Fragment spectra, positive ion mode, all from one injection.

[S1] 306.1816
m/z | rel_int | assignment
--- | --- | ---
70.0653 | 2 | C4H8N+
83.0857 | 2 | C6H11+
83.9409 | 1 | 
84.0808 | 3 | C5H10N+
86.0966 | 3 | C5H12N+
121.0759 | 1 | C7H9N2+
124.0761 | 2 | C7H10NO+
138.0911 | 11 | C8H12NO+
149.0710 | 11 | C8H9N2O+
164.0712 | 1 | C9H10NO2+
167.0813 | 19 | C8H11N2O2+
168.0894 | 2 | 
169.0967 | 4 | C8H13N2O2+
180.1021 | 3 | C10H14NO2+
181.0952 | 2 | 
181.1071 | 2 | 
232.1212 | 5 | C13H16N2O2+•
243.1135 | 3 | C14H15N2O2+
246.1359 | 1 | 
260.1162 | 5 | C14H16N2O3+•
261.1237 | 4 | C14H17N2O3+
261.1599 | 5 | C15H21N2O2+
262.1672 | 2 | 
263.8639 | 1 | 
271.1442 | 4 | C16H19N2O2+
288.1716 | 1 | C16H22N3O2+
289.1547 | 27 | C16H21N2O3+
306.1813 | 100 | C16H24N3O3+ (precursor)
What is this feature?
Best ion formula, uncertain: C16H24N3O3+. Observed at 2.6 min.

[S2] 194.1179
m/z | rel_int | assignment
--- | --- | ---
55.0547 | 2 | C4H7+
58.0656 | 13 | C3H8N+
97.1014 | 3 | C7H13+
98.0603 | 2 | C5H8NO+
105.0335 | 2 | C7H5O+
124.1119 | 3 | C8H14N+
135.0440 | 38 | C8H7O2+
138.1279 | 6 | C9H16N+
152.1070 | 3 | C9H14NO+
166.1224 | 6 | C10H16NO+
188.9246 | 2 | 
194.1176 | 100 | C11H16NO2+ (precursor)
What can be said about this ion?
Ion formula C11H16NO2+; adduct and structure open. Observed at 2.7 min.

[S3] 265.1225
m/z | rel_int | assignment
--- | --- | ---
107.0492 | 100 | C7H7O+
121.0648 | 28 | C8H9O+
133.0648 | 44 | C9H9O+
145.0646 | 8 | C10H9O+
157.0649 | 6 | C11H9O+
171.0805 | 15 | C12H11O+
210.0668 | 6 | 
219.0808 | 8 | C16H11O+
223.0757 | 8 | C15H11O2+
236.0838 | 8 | 
237.0906 | 11 | C16H13O2+
247.1108 | 6 | C18H15O+
250.0983 | 8 | 
265.1225 | 77 | C18H17O2+ (precursor)
Which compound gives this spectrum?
Ion formula C18H17O2+; adduct and structure open. Observed at 2.9 min.

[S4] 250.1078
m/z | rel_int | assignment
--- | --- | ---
84.0809 | 18 | C5H10N+
91.0545 | 6 | C7H7+
121.0284 | 100 | C7H5O2+
130.0863 | 63 | C6H12NO2+
164.9999 | 13 | 
250.1083 | 5 | C13H16NO4+ (precursor)
Best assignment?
Ion formula C13H16NO4+; adduct and structure open. Observed at 2.8 min.

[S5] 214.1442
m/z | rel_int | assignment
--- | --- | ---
55.0547 | 10 | C4H7+
83.0857 | 33 | C6H11+
126.0914 | 100 | C7H12NO+
196.1334 | 18 | C11H18NO2+
214.1441 | 11 | C11H20NO3+ (precursor)
Identity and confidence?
Ion formula C11H20NO3+; adduct and structure open. Observed at 2.6 min.

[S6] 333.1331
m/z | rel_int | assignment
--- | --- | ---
55.0184 | 8 | C3H3O+
107.0491 | 5 | C7H7O+
123.0444 | 14 | C7H7O2+
133.0647 | 17 | C9H9O+
137.0233 | 100 | C7H5O3+
145.0647 | 6 | C10H9O+
147.0440 | 8 | C9H7O2+
159.0806 | 7 | C11H11O+
165.0547 | 49 | C9H9O3+
259.1191 | 4 | 
291.1460 | 11 | 
297.1132 | 11 | C18H17O4+
302.1245 | 6 | 
315.1229 | 34 | C18H19O5+
Best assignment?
Best ion formula, uncertain: C18H21O6+. Observed at 2.6 min.

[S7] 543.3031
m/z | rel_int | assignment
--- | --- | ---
69.0338 | 15 | C4H5O+
70.0656 | 5 | 
72.0810 | 5 | 
83.0493 | 10 | C5H7O+
86.0966 | 6 | 
87.0441 | 37 | C4H7O2+
89.0598 | 100 | C4H9O2+
99.0440 | 25 | C5H7O2+
107.0704 | 6 | C4H11O3+
111.0441 | 20 | C6H7O2+
125.0593 | 7 | C7H9O2+
129.0549 | 6 | C6H9O3+
131.0704 | 6 | C6H11O3+
133.0858 | 43 | C6H13O3+
151.0984 | 4 | 
155.0706 | 18 | C8H11O3+
177.1121 | 8 | C8H17O4+
188.9507 | 4 | CHO11+
543.2952 | 6 | C24H47O13+ (precursor)
Annotation?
Ion C24H47O13+, likely [M+H]+ of C24H46O13; structure open. Observed at 2.6 min.
Ranked candidates for C24H46O13 [M+H]+: OCCOCCOCCOCCOCCOC1COC2C(OCCOCCOCCOCCO)COC12 (in silico): 9% | O=C(O)CCCCC(=O)OCCOCCOCCOCCOCCOCCOCCOCCOCCO: 4% | something else: 87%

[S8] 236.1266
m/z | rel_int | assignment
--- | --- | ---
84.0811 | 11 | C5H10N+
84.9598 | 37 | 
100.9346 | 10 | 
122.0966 | 100 | C8H12N+
145.0876 | 12 | 
163.8438 | 11 | 
205.9362 | 12 | 
212.9484 | 22 | 
230.9572 | 16 | 
236.1267 | 77 | C11H19NNaO3+ (precursor)
Annotation?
Ion formula C11H19NNaO3+; adduct and structure open. This ion alone may not settle the call. Observed at 2.6 min.

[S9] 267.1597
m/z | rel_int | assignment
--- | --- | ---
81.0702 | 11 | C6H9+
95.0857 | 11 | C7H11+
97.0650 | 5 | C6H9O+
105.0700 | 9 | C8H9+
107.0856 | 14 | C8H11+
109.0649 | 33 | C7H9O+
119.0858 | 14 | C9H11+
121.0647 | 5 | C8H9O+
121.1012 | 11 | C9H13+
123.0805 | 7 | C8H11O+
133.1013 | 7 | C10H13+
135.0802 | 7 | C9H11O+
145.1014 | 22 | C11H13+
147.1171 | 17 | C11H15+
149.0964 | 21 | C10H13O+
151.0758 | 6 | C9H11O2+
159.1173 | 7 | C12H15+
161.1325 | 17 | C12H17+
163.1120 | 22 | C11H15O+
165.0917 | 9 | C10H13O2+
169.0865 | 6 | C9H13O3+
171.1170 | 8 | C13H15+
173.0964 | 6 | C12H13O+
175.1485 | 8 | C13H19+
185.1332 | 7 | C14H17+
189.1278 | 21 | C13H17O+
191.1069 | 61 | C12H15O2+
203.1437 | 12 | C14H19O+
205.1226 | 12 | C13H17O2+
207.1383 | 34 | C13H19O2+
209.1176 | 27 | C12H17O3+
219.1388 | 11 | C14H19O2+
221.1532 | 9 | C14H21O2+
231.1384 | 16 | C15H19O2+
249.1491 | 26 | C15H21O3+
267.1595 | 100 | C15H23O4+ (precursor)
Annotation?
Ion formula C15H23O4+; adduct and structure open. Observed at 2.6 min.

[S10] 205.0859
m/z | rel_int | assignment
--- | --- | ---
105.0698 | 5 | 
129.0701 | 9 | 
131.0854 | 13 | 
141.0698 | 10 | 
145.0648 | 32 | C10H9O+
147.0804 | 6 | 
157.0644 | 6 | 
159.0804 | 26 | C11H11O+
160.0520 | 7 | 
161.0599 | 8 | C10H9O2+
169.0647 | 9 | C12H9O+
175.0754 | 100 | C11H11O2+
177.0908 | 9 | C11H13O2+
187.0754 | 53 | C12H11O2+
188.0707 | 5 | 
205.0860 | 77 | C12H13O3+ (precursor)
Best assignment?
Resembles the [M+H-H2O]+ spectrum of delta-CEHC (Cc1cc(O)cc2c1OC(C)(CCC(=O)O)CC2, m/z 233.1172); the precursor differs by -C2H4. Ion formula C12H13O3+. Treat the relationship as a lead only. Observed at 2.9 min.

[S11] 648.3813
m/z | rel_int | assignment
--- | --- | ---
69.0336 | 12 | C4H5O+
70.0656 | 6 | 
70.8880 | 5 | 
71.0191 | 5 | 
72.0812 | 6 | 
83.0497 | 7 | C5H7O+
87.0441 | 29 | C4H7O2+
89.0598 | 100 | C4H9O2+
95.0495 | 6 | C6H7O+
99.0442 | 34 | C5H7O2+
111.0441 | 14 | C6H7O2+
125.0596 | 8 | C7H9O2+
126.0069 | 5 | 
133.0862 | 58 | C6H13O3+
155.0702 | 21 | C8H11O3+
172.2178 | 6 | 
173.0819 | 7 | 
177.1122 | 16 | C8H17O4+
246.2068 | 6 | C13H28NO3+
What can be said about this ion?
Ion C28H58NO15+, likely [M+NH4]+ of C28H54O15; structure open. Observed at 2.8 min.
Ranked candidates for C28H54O15 [M+NH4]+: OCCOCCOCCOCCOCCOCCOC1COC2C(OCCOCCOCCOCCOCCO)COC12 (in silico): 14% | something else: 86%

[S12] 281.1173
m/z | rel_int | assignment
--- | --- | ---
107.0491 | 69 | C7H7O+
133.0647 | 22 | C9H9O+
145.0648 | 14 | C10H9O+
159.0805 | 4 | C11H11O+
161.0597 | 18 | C10H9O2+
187.0753 | 29 | C12H11O2+
235.1117 | 3 | C17H15O+
239.1066 | 8 | C16H15O2+
263.1068 | 28 | C18H15O2+
281.1173 | 100 | C18H17O3+ (precursor)
Identity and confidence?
Ion formula C18H17O3+; adduct and structure open. Observed at 3.0 min.

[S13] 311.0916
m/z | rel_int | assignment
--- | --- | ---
107.0492 | 15 | C7H7O+
146.0599 | 4 | 
188.0705 | 15 | 
210.0668 | 5 | 
211.0754 | 9 | C14H11O2+
219.0805 | 5 | C16H11O+
237.0909 | 4 | C16H13O2+
247.0755 | 96 | C17H11O2+
265.0855 | 14 | C17H13O3+
294.1128 | 4 | 
311.0914 | 100 | C18H15O5+ (precursor)
What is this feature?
Ion C18H15O5+, likely [M+H]+ of C18H14O5; structure open. Observed at 2.9 min.

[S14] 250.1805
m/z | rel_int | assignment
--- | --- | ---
55.0547 | 12 | C4H7+
83.0493 | 6 | C5H7O+
101.0597 | 21 | C5H9O2+
150.1278 | 53 | C10H16N+
250.1802 | 100 | C15H24NO2+ (precursor)
Which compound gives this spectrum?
Ion formula C15H24NO2+; adduct and structure open. Observed at 2.7 min.

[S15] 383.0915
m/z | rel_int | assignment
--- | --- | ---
114.0372 | 14 | C5H8NS+
121.0284 | 52 | C7H5O2+
128.0528 | 17 | C6H10NS+
160.0427 | 100 | C6H10NO2S+
174.0583 | 15 | C7H12NO2S+
178.0498 | 5 | C9H8NO3+
339.0999 | 6 | C15H19N2O5S+
Annotation?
Ion C16H19N2O7S+, likely [M+H]+ of C16H18N2O7S; structure open. Observed at 2.7 min.
Ranked candidates for C16H18N2O7S [M+H]+: CC1(C)SC(C(NC(=O)C(=O)c2ccc(O)cc2)C(=O)O)NC1C(=O)O (in silico): 22% | something else: 78%

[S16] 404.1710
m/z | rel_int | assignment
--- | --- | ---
86.0965 | 5 | C5H12N+
126.0917 | 4 | C7H12NO+
149.0598 | 100 | C9H9O2+
177.0545 | 22 | C10H9O3+
180.1017 | 4 | C10H14NO2+
193.0497 | 7 | C10H9O4+
205.0494 | 30 | C11H9O4+
238.0389 | 8 | 
238.1074 | 11 | C12H16NO4+
250.1074 | 27 | C13H16NO4+
256.0491 | 9 | 
313.1067 | 12 | C18H17O5+
341.1027 | 11 | C19H17O6+
381.1303 | 9 | 
386.1593 | 26 | C21H24NO6+
Identity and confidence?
Ion formula C21H26NO7+; adduct and structure open. Observed at 2.8 min.

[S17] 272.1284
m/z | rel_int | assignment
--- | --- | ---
55.0547 | 12 | C4H7+
67.0956 | 3 | 
84.0811 | 8 | C5H10N+
101.0598 | 22 | C5H9O2+
126.0909 | 4 | C7H12NO+
154.9257 | 4 | 
157.0150 | 4 | 
172.0757 | 67 | C11H10NO+
272.1284 | 100 | C16H18NO3+ (precursor)
Best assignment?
Ion formula C16H18NO3+; adduct and structure open. Observed at 2.6 min.

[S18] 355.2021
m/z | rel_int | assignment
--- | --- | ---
58.0657 | 3 | C3H8N+
60.0812 | 15 | C3H10N+
84.0809 | 2 | C5H10N+
91.0541 | 1 | C7H7+
103.0542 | 8 | C8H7+
105.0699 | 12 | C8H9+
120.0808 | 15 | C8H10N+
131.0490 | 6 | C9H7O+
146.0601 | 34 | C9H8NO+
164.0706 | 2 | C9H10NO2+
166.0864 | 5 | C9H12NO2+
192.0653 | 5 | C10H10NO3+
194.0807 | 3 | C10H12NO3+
212.0919 | 3 | 
222.1279 | 5 | C16H16N+
250.1223 | 4 | C17H16NO+
254.1172 | 3 | C16H16NO2+
268.1333 | 6 | C17H18NO2+
296.1300 | 3 | 
338.1385 | 2 | 
355.2021 | 100 | C21H27N2O3+ (precursor)
Identity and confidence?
Ion C21H27N2O3+, likely [M]+ of C21H27N2O3; structure open. Observed at 2.8 min.
Ranked candidates for C21H27N2O3 [M]+: C[N+](C)(C)C(Cc1ccccc1)C(=O)NC(Cc1ccccc1)C(=O)O (in silico): 22% | something else: 78%

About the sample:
Organism: Homo sapiens
Acquired on: Q Exactive
Material: feces
Clinical group: rheumatoid arthritis
Treatment: Rox diet
Time: 14 days after diet start
Project: Pilot Data - Human Rheumatoid arthritis
Keywords: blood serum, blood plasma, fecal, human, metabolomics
